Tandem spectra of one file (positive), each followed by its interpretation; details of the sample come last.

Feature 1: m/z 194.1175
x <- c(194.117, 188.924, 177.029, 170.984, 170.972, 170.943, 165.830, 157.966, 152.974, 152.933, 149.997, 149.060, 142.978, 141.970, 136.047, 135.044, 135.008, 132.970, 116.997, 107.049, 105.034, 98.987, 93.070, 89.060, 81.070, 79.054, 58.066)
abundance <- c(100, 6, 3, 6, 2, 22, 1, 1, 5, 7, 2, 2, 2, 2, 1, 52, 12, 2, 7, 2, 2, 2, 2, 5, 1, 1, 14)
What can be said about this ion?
Composition C11H16NO2+; not identified further. It comes off at 3 s.
Peak assignments: 194.117: precursor | 149.060: C9H9O2+ loss of C2H7N | 135.044: C8H7O2+ loss of C3H9N | 107.049: C7H7O+ loss of C4H9NO | 58.066: C3H8N+ loss of C8H8O2

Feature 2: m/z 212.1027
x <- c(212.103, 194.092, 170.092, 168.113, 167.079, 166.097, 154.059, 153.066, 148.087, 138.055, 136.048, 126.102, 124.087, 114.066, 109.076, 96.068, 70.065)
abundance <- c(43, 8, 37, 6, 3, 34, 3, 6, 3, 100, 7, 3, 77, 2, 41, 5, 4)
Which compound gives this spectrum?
Likely formula C9H13N3O3 ([M+H]+, ion C9H14N3O3+). Likely class: Carboxylic acids and derivatives. It comes off at 15 s.
Peak assignments: 212.103: precursor | 194.092: C9H12N3O2+ loss of H2O | 170.092: C7H12N3O2+ loss of C2H2O | 168.113: C8H14N3O+ loss of CO2 | 166.097: C8H12N3O+ loss of CH2O2 | 153.066: C7H9N2O2+ loss of C2H5NO | 138.055: C7H8NO2+ loss of C2H6N2O | 124.087: C6H10N3+ loss of C3H4O3 | 109.076: C6H9N2+ loss of C3H5NO3 | 70.065: C4H8N+ loss of C5H6N2O3
Candidates for C9H13N3O3 [M+H]+, with the chance of each: N-Acetyl-1-methyl-histidine, CC(=O)NC(Cc1cn(C)cn1)C(=O)O: 7% | N-Acetyl-3-methylhistidine, CC(=O)NC(Cc1cncn1C)C(=O)O: 5% | other: 88%

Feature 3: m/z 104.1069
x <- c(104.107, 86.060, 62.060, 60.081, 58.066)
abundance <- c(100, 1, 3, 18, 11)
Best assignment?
[M]+ of C5H14NO: Choline, C[N+](C)(C)CCO. Likely class: Organonitrogen compounds. It comes off at 18 s.
Peak assignments: 104.107: precursor | 62.060: C2H8NO+ loss of C3H6 | 60.081: C3H10N+ protonated trimethylamine | 58.066: C3H8N+ dimethyliminium
Candidates for C5H14NO [M]+, with the chance of each: Choline, C[N+](C)(C)CCO: 97% | other: 3%

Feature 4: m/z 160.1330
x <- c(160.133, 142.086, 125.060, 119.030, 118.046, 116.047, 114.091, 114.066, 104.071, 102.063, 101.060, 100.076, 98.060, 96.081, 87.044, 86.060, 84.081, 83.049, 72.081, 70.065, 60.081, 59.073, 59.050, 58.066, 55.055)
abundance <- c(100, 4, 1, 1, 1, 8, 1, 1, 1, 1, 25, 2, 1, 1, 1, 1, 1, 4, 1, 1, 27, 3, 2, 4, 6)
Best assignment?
Composition C8H18NO2+; not identified further. It comes off at 19 s.
Peak assignments: 160.133: precursor | 101.060: C5H9O2+ loss of C3H9N | 100.076: C5H10NO+ loss of C3H8O | 96.081: C6H10N+ loss of C2H8O2 | 83.049: C5H7O+ loss of C3H11NO | 70.065: C4H8N+ loss of C4H10O2 | 60.081: C3H10N+ loss of C5H8O2 | 59.050: C3H7O+ loss of C5H11NO | 58.066: C3H8N+ loss of C5H10O2 | 55.055: C4H7+ loss of C4H11NO2

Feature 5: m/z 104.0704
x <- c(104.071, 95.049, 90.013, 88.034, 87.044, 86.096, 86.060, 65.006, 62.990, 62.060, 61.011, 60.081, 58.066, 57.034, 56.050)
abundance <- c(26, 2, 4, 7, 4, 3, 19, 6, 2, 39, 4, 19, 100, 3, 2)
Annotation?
Composition C4H10NO2+; not identified further. Possibly formed in the source. It comes off at 21 s.
Peak assignments: 104.071: precursor | 87.044: C4H7O2+ loss of NH3 | 86.060: C4H8NO+ loss of H2O | 62.060: C2H8NO+ loss of C2H2O | 60.081: C3H10N+ loss of CO2 | 58.066: C3H8N+ loss of CH2O2

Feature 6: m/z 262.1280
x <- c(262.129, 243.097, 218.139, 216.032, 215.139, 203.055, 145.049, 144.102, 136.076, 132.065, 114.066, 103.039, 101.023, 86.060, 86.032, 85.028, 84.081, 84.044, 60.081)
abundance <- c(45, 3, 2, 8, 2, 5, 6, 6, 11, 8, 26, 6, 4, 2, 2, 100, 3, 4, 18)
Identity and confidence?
Fragments are those of a acylcarnitine. Mass fits CAR 4:1;O2, C11H19NO6, as [M+H]+. Only the carbons, unsaturation and extra oxygens of the chain are known. It comes off at 21 s.
Peak assignments: 262.129: precursor | 203.055: C8H11O6+ loss of C3H9N | 145.049: C6H9O4+ loss of C5H11NO2 | 144.102: C7H14NO2+ loss of C4H6O4 | 136.076: C8H10NO+ loss of C3H10O5 | 132.065: C5H10NO3+ loss of C6H10O3 | 103.039: C4H7O3+ loss of C7H13NO3 | 85.028: C4H5O2+ loss of C7H15NO4 | 60.081: C3H10N+

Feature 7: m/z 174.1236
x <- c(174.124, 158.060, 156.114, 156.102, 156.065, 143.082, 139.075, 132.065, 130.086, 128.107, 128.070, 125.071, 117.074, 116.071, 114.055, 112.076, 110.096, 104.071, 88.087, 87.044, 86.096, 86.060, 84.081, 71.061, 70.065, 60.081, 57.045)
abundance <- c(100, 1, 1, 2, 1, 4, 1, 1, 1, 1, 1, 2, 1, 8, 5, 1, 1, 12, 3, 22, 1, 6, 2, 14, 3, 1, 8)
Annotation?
Likely formula C7H15N3O2 ([M+H]+, ion C7H16N3O2+). Likely class: Carboxylic acids and derivatives. It comes off at 22 s.
Peak assignments: 174.124: precursor | 143.082: C6H11N2O2+ loss of CH5N | 128.070: C6H10NO2+ loss of CH6N2 | 125.071: C6H9N2O+ loss of CH7NO | 116.071: C5H10NO2+ loss of C2H6N2 | 114.055: C5H8NO2+ loss of C2H8N2 | 104.071: C4H10NO2+ loss of C3H6N2 | 88.087: C3H10N3+ loss of C4H6O2 | 87.044: C4H7O2+ loss of C3H9N3 | 86.096: C5H12N+ loss of C2H4N2O2 | 86.060: C4H8NO+ loss of C3H8N2O | 84.081: C5H10N+ loss of C2H6N2O2 | 71.061: C3H7N2+ loss of C4H9NO2 | 70.065: C4H8N+ loss of C3H8N2O2 | 57.045: C2H5N2+ loss of C5H11NO2
Candidates for C7H15N3O2 [M+H]+, with the chance of each: CN=C(NC)NCCCC(=O)O (in silico): 22% | other: 78%

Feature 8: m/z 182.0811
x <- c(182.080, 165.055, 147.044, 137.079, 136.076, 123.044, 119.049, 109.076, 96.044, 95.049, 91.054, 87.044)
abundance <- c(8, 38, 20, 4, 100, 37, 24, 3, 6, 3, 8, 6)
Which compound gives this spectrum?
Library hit: Tyrosine; C9H11NO3; [M+H]+; NC(Cc1ccc(O)cc1)C(=O)O. Stereochemistry is not determined. It comes off at 22 s.
Peak assignments: 182.080: precursor | 165.055: C9H9O3+ loss of NH3 | 147.044: C9H7O2+ loss of H2O + NH3 | 136.076: C8H10NO+ loss of CH2O2 | 123.044: C7H7O2+ loss of C2H5NO | 119.049: C8H7O+ loss of CH5NO2 | 95.049: C6H7O+ loss of C3H5NO2 | 91.054: C7H7+ loss of C2H5NO3

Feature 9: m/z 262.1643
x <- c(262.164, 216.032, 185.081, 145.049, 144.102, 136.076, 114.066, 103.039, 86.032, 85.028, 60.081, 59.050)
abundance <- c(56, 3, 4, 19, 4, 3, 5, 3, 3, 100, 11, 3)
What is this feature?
acylcarnitine; CAR 5:0;O; C12H23NO5; [M+H]+. The places of the oxygens and of any double bond are not determined. It comes off at 23 s.
Peak assignments: 262.164: precursor | 145.049: C6H9O4+ loss of C6H15NO | 144.102: C7H14NO2+ loss of C5H10O3 | 85.028: C4H5O2+ loss of C8H19NO3 | 60.081: C3H10N+

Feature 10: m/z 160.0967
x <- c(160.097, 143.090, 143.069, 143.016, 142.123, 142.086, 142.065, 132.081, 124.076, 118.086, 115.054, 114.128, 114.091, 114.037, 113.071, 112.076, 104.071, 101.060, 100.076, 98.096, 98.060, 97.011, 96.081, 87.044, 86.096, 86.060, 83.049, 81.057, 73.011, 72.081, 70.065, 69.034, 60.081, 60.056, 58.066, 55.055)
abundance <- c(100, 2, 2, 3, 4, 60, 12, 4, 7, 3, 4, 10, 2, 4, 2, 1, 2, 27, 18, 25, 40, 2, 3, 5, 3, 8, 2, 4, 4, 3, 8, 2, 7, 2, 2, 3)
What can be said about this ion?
Likely formula C7H13NO3 ([M+H]+, ion C7H14NO3+). It comes off at 25 s.
Peak assignments: 160.097: precursor | 142.086: C7H12NO2+ loss of H2O | 124.076: C7H10NO+ loss of 2 H2O | 118.086: C5H12NO2+ loss of C2H2O | 101.060: C5H9O2+ loss of C2H5NO | 100.076: C5H10NO+ loss of C2H4O2 | 98.096: C6H12N+ loss of CH2O3 | 98.060: C5H8NO+ loss of C2H6O2 | 96.081: C6H10N+ loss of CH2O2 + H2O | 87.044: C4H7O2+ loss of C3H7NO | 86.096: C5H12N+ loss of C2H2O3 | 86.060: C4H8NO+ loss of C3H6O2 | 72.081: C4H10N+ loss of C3H4O3 | 70.065: C4H8N+ loss of C3H6O3 | 60.081: C3H10N+ loss of C4H4O3 | 55.055: C4H7+ loss of C3H7NO3

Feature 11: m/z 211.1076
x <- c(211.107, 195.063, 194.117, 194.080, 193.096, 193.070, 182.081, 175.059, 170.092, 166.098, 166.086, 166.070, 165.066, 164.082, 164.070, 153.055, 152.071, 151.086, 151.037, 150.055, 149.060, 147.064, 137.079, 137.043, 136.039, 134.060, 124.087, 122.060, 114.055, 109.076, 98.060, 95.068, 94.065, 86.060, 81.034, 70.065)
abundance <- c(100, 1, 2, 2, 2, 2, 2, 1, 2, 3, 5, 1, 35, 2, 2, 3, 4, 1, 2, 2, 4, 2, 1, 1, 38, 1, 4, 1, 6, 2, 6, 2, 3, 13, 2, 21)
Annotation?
Likely formula C10H14N2O3 ([M+H]+, ion C10H15N2O3+). It comes off at 27 s.
Peak assignments: 211.107: precursor | 182.081: C9H12NO3+ loss of CH3N | 166.086: C9H12NO2+ loss of CH3NO | 165.066: C8H9N2O2+ loss of C2H6O | 164.070: C9H10NO2+ loss of CH5NO | 153.055: C8H9O3+ loss of C2H6N2 | 152.071: C8H10NO2+ loss of C2H5NO | 150.055: C8H8NO2+ loss of C2H7NO | 149.060: C9H9O2+ loss of CH6N2O | 136.039: C7H6NO2+ loss of C3H9NO | 114.055: C5H8NO2+ loss of C5H7NO | 109.076: C6H9N2+ loss of C4H6O3 | 98.060: C5H8NO+ loss of C5H7NO2 | 94.065: C6H8N+ loss of C4H7NO3 | 86.060: C4H8NO+ loss of C6H7NO2 | 81.034: C5H5O+ loss of C5H10N2O2 | 70.065: C4H8N+ loss of C6H7NO3

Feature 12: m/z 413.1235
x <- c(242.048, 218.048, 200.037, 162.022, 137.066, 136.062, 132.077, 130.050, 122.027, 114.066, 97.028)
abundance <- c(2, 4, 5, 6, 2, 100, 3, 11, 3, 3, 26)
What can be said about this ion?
Likely formula C15H20N6O6S ([M+H]+, ion C15H21N6O6S+). Likely class: 5'-deoxyribonucleosides. It comes off at 28 s.
Peak assignments: 200.037: C8H10NO3S+ | 162.022: C5H8NO3S+ | 136.062: C5H6N5+ | 130.050: C5H8NO3+ | 97.028: C5H5O2+
Candidates for C15H20N6O6S [M+H]+, with the chance of each: CC(=O)NC(CSCC1OC(n2cnc3c(N)ncnc32)C(O)C1O)C(=O)O (in silico): 22% | other: 78%

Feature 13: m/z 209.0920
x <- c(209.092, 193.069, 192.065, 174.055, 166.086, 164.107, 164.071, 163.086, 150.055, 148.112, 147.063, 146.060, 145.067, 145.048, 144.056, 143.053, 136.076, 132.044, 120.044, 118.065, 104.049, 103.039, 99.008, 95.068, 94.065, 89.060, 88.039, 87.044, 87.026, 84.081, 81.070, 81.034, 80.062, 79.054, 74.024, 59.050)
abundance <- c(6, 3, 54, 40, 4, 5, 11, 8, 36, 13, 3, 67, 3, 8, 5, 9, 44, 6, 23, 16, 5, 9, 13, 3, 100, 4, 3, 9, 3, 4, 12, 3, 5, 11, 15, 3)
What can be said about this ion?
Level 2: Kynurenine | C10H12N2O3 | [M+H]+ | Nc1ccccc1C(=O)CC(N)C(=O)O. It comes off at 29 s.
Peak assignments: 209.092: precursor | 192.065: C10H10NO3+ loss of NH3 | 174.055: C10H8NO2+ loss of H2O + NH3 | 164.071: C9H10NO2+ loss of CH3NO | 163.086: C9H11N2O+ loss of CH2O2 | 150.055: C8H8NO2+ loss of C2H5NO | 146.060: C9H8NO+ loss of CH5NO2 | 136.076: C8H10NO+ loss of C2H3NO2 | 132.044: C8H6NO+ loss of C2H7NO2 | 120.044: C7H6NO+ loss of C3H7NO2 | 118.065: C8H8N+ loss of C2H5NO3 | 104.049: C7H6N+ loss of C3H7NO3 | 99.008: C4H3O3+ loss of C6H10N2 | 94.065: C6H8N+ loss of C4H5NO3 | 88.039: C3H6NO2+ loss of C7H7NO | 74.024: C2H4NO2+ loss of C8H9NO

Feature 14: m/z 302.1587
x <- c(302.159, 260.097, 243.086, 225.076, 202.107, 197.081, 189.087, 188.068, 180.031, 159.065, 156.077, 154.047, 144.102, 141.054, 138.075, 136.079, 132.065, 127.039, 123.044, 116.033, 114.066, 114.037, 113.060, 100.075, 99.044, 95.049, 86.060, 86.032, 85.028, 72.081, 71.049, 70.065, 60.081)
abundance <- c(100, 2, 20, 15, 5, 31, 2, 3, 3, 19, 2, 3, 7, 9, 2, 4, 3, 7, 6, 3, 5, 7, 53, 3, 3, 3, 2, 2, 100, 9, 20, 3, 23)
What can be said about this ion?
Fragments are those of a acylcarnitine. Mass fits CAR 7:2;O2, C14H23NO6, as [M+H]+. Only the carbons, unsaturation and extra oxygens of the chain are known. It comes off at 29 s.
Peak assignments: 302.159: precursor | 243.086: C11H15O6+ loss of C3H9N | 225.076: C11H13O5+ loss of C3H11NO | 202.107: C9H16NO4+ loss of C5H8O2 | 197.081: C10H13O4+ loss of C4H11NO2 | 159.065: C7H11O4+ loss of C7H13NO2 | 144.102: C7H14NO2+ loss of C7H10O4 | 141.054: C7H9O3+ loss of C7H15NO3 | 127.039: C6H7O3+ loss of C8H17NO3 | 123.044: C7H7O2+ loss of C7H17NO4 | 113.060: C6H9O2+ loss of C8H15NO4 | 85.028: C4H5O2+ | 72.081: C4H10N+ | 71.049: C4H7O+ | 60.081: C3H10N+

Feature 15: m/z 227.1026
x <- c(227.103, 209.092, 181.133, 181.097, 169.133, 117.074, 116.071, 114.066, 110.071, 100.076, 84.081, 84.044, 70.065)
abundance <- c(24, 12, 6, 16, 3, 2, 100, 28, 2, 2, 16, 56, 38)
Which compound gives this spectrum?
Putatively PyroGlu-Pro (C10H14N2O4, [M+H]+): O=C1CCC(C(=O)N2CCCC2C(=O)O)N1 Stereochemistry is not determined. Class: Carboxylic acids and derivatives. It comes off at 29 s.
Peak assignments: 227.103: precursor | 209.092: C10H13N2O3+ loss of H2O | 181.097: C9H13N2O2+ loss of CH2O2 | 116.071: C5H10NO2+ loss of C5H5NO2 | 84.081: C5H10N+ loss of C5H5NO4 | 84.044: C4H6NO+ loss of C6H9NO3 | 70.065: C4H8N+ pyrrolinium (proline/pyrrolidine immonium)

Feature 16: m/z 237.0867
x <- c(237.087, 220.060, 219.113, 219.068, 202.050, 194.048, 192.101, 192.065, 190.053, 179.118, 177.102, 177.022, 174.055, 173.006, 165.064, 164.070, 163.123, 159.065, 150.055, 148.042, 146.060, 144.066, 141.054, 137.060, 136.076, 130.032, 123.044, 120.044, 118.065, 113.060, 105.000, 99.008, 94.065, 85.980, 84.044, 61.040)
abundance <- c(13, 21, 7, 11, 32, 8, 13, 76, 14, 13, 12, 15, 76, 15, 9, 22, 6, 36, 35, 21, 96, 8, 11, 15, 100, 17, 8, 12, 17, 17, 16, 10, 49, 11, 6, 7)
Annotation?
[M+H]+ of C11H12N2O4. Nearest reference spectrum Formylkynurenine, NC(CC(=O)c1ccccc1NC=O)C(=O)O; the fit is partial, so an isomer is as likely. It comes off at 30 s.
Peak assignments: 237.087: precursor | 220.060: C11H10NO4+ loss of NH3 | 202.050: C11H8NO3+ loss of H2O + NH3 | 192.065: C10H10NO3+ loss of CH3NO | 174.055: C10H8NO2+ loss of CH5NO2 | 164.070: C9H10NO2+ loss of C2H3NO2 | 150.055: C8H8NO2+ loss of C3H5NO2 | 146.060: C9H8NO+ loss of C2H5NO3 | 136.076: C8H10NO+ loss of C3H3NO3 | 120.044: C7H6NO+ loss of C4H7NO3 | 118.065: C8H8N+ loss of C3H5NO4 | 99.008: C4H3O3+ loss of C7H10N2O | 94.065: C6H8N+ loss of C5H5NO4

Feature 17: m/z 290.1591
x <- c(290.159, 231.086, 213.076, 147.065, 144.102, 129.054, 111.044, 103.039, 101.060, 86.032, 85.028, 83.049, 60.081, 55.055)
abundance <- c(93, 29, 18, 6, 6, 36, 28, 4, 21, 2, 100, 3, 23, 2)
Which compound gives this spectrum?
CAR 6:1;O2, C13H23NO6, [M+H]+ (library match). (acylcarnitine). It comes off at 30 s.
Peak assignments: 290.159: precursor | 231.086: C10H15O6+ loss of C3H9N | 213.076: C10H13O5+ loss of C3H11NO | 144.102: C7H14NO2+ loss of C6H10O4 | 129.054: C6H9O3+ loss of C7H15NO3 | 111.044: C6H7O2+ loss of C7H17NO4 | 103.039: C4H7O3+ loss of C9H17NO3 | 101.060: C5H9O2+ loss of C8H15NO4 | 85.028: C4H5O2+ | 83.049: C5H7O+ | 60.081: C3H10N+ | 55.055: C4H7+

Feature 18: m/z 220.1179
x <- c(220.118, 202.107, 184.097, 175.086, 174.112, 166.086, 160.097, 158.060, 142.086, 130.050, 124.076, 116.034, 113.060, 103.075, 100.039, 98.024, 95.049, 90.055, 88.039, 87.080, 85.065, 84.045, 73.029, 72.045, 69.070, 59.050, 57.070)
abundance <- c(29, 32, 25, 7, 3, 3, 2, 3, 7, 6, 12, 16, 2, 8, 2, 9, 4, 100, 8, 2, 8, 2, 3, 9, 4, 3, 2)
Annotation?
pantothenic acid, C9H17NO5, [M+H]+, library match (level 2). SMILES CC(C)(CO)C(O)C(=O)NCCC(=O)O. It comes off at 31 s.
Peak assignments: 220.118: precursor | 202.107: C9H16NO4+ loss of H2O | 184.097: C9H14NO3+ loss of 2 H2O | 174.112: C8H16NO3+ loss of CH2O2 | 166.086: C9H12NO2+ loss of 3 H2O | 160.097: C7H14NO3+ loss of C2H4O2 | 142.086: C7H12NO2+ loss of C2H6O3 | 124.076: C7H10NO+ loss of C2H8O4 | 116.034: C4H6NO3+ loss of C5H12O2 | 113.060: C6H9O2+ loss of C3H9NO3 | 103.075: C5H11O2+ loss of C4H7NO3 | 100.039: C4H6NO2+ loss of C5H12O3 | 98.024: C4H4NO2+ loss of C5H14O3 | 95.049: C6H7O+ loss of C3H11NO4 | 90.055: C3H8NO2+ loss of C6H10O3 | 87.080: C5H11O+ loss of C4H7NO4 | 85.065: C5H9O+ loss of C4H9NO4 | 73.029: C3H5O2+ loss of C6H13NO3 | 72.045: C3H6NO+ loss of C6H12O4 | 69.070: C5H9+ loss of C4H9NO5 | 59.050: C3H7O+ loss of C6H11NO4 | 57.070: C4H9+ loss of C5H9NO5

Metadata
Sample origin: Homo sapiens
Acquired on: Q Exactive
Preparation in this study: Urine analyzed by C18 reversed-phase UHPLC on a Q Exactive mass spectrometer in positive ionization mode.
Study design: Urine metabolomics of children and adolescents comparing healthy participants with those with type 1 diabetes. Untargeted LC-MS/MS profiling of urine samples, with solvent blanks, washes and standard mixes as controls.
Method: C18 RP-UHPLC positive mode, Q Exactive
Clinical group: healthy
Material: urine
Dataset: SEED Grants - - Urine
